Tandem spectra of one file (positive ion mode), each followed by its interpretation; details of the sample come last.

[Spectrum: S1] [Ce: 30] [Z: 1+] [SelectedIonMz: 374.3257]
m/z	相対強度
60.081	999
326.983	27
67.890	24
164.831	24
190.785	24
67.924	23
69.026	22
The ion is C21H44NO4+. Estimated probability 0.90. Elutes at 542 s.
Fragment ions: 60.081 C3H10N+

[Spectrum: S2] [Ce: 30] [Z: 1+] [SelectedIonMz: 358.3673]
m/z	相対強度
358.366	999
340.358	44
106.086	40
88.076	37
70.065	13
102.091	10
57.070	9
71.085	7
The ion is C22H48NO2+. Estimated probability 1.00. Elutes at 539 s.
Fragment ions: 358.366 C22H48NO2+ (precursor); 340.358 C22H46NO+ (H2O lost); 71.085 C5H11+; 57.070 C4H9+

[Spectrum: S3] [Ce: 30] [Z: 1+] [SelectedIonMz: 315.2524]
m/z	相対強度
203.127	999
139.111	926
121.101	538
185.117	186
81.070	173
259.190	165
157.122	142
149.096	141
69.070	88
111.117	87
[M+H]+ of Dibutyl sebacate (C18H34O4); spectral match. CCCCOC(=O)CCCCCCCCC(=O)OCCCC. Class: Lipids and lipid-like molecules / Fatty Acyls. Elutes at 542 s.
Fragment ions: 259.190 C14H27O4+ (C4H8 lost); 203.127 C10H19O4+; 185.117 C10H17O3+; 157.122 C9H17O2+; 149.096 C10H13O+; 139.111 C9H15O+; 121.101 C9H13+; 111.117 C8H15+; 81.070 C6H9+; 69.070 C5H9+

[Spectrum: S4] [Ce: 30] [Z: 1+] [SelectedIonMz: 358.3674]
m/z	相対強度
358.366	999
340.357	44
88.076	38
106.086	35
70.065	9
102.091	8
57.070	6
The ion is C22H48NO2+. Estimated probability 1.00. Elutes at 545 s.
Fragment ions: 358.366 C22H48NO2+ (precursor); 340.357 C22H46NO+ (H2O lost); 57.070 C4H9+

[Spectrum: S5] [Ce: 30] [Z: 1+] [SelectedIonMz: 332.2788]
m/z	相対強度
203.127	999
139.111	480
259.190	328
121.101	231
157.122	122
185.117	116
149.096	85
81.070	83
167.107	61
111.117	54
Dibutyl sebacate, CCCCOC(=O)CCCCCCCCC(=O)OCCCC; C18H34O4, [M+NH4]+. No standard was run. Likely class: Fatty Acyls. Estimated probability 0.93. Elutes at 541 s.
Fragment ions: 259.190 C14H27O4+ (C4H11N lost); 203.127 C10H19O4+; 167.107 C10H15O2+; 157.122 C9H17O2+; 149.096 C10H13O+; 139.111 C9H15O+; 121.101 C9H13+; 111.117 C8H15+; 81.070 C6H9+
Structure candidates for C18H34O4 [M+NH4]+, most likely first: Dibutyl sebacate, CCCCOC(=O)CCCCCCCCC(=O)OCCCC, p=93%; none of these, p=7%

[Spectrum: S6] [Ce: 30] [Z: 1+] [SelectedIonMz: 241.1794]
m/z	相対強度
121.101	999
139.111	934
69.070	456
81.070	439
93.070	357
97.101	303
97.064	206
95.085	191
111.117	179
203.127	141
The ion is C14H25O3+. Likely class: Fatty Acyls. Estimated probability 0.93. Elutes at 542 s.
Fragment ions: 139.111 C9H15O+; 121.101 C9H13+; 111.117 C8H15+; 97.101 C7H13+; 97.064 C6H9O+; 95.085 C7H11+; 93.070 C7H9+; 81.070 C6H9+; 69.070 C5H9+

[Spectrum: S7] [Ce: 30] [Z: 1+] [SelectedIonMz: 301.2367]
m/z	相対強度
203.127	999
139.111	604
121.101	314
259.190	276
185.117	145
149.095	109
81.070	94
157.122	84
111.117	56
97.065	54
Ion C17H33O4+, likely [M+H]+ of C17H32O4; structure open. Likely class: Fatty Acyls. Estimated probability 0.82. Elutes at 541 s.
Fragment ions: 259.190 C14H27O4+ (C3H6 lost); 203.127 C10H19O4+ (C7H14 lost); 185.117 C10H17O3+; 157.122 C9H17O2+; 149.095 C10H13O+; 139.111 C9H15O+; 121.101 C9H13+; 111.117 C8H15+; 97.065 C6H9O+; 81.070 C6H9+
Structure candidates for C17H32O4 [M+H]+, most likely first: 10-O-butyl 1-O-propyl decanedioate, CCCCOC(=O)CCCCCCCCC(=O)OCCC, p=23%; 10-O-(2-methylpropyl) 1-O-propyl decanedioate, CCCOC(=O)CCCCCCCCC(=O)OCC(C)C, p=3%; none of these, p=74%

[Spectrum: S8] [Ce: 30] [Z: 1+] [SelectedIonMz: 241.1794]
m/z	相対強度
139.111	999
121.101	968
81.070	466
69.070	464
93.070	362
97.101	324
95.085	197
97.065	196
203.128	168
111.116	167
The ion is C14H25O3+. Likely class: Fatty Acyls. Estimated probability 0.93. Elutes at 536 s.
Fragment ions: 139.111 C9H15O+; 121.101 C9H13+; 111.116 C8H15+; 97.101 C7H13+; 97.065 C6H9O+; 95.085 C7H11+; 93.070 C7H9+; 81.070 C6H9+; 69.070 C5H9+

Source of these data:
Species: Mus musculus
Acquired on: Thermo Q Exactive Orbitrap
Time: 96 h
Material: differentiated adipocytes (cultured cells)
Genotype: wild type
Dose: 100 uM
Treatment: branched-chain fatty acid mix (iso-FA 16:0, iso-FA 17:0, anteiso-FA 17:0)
Strain: 3T3-L1
Project: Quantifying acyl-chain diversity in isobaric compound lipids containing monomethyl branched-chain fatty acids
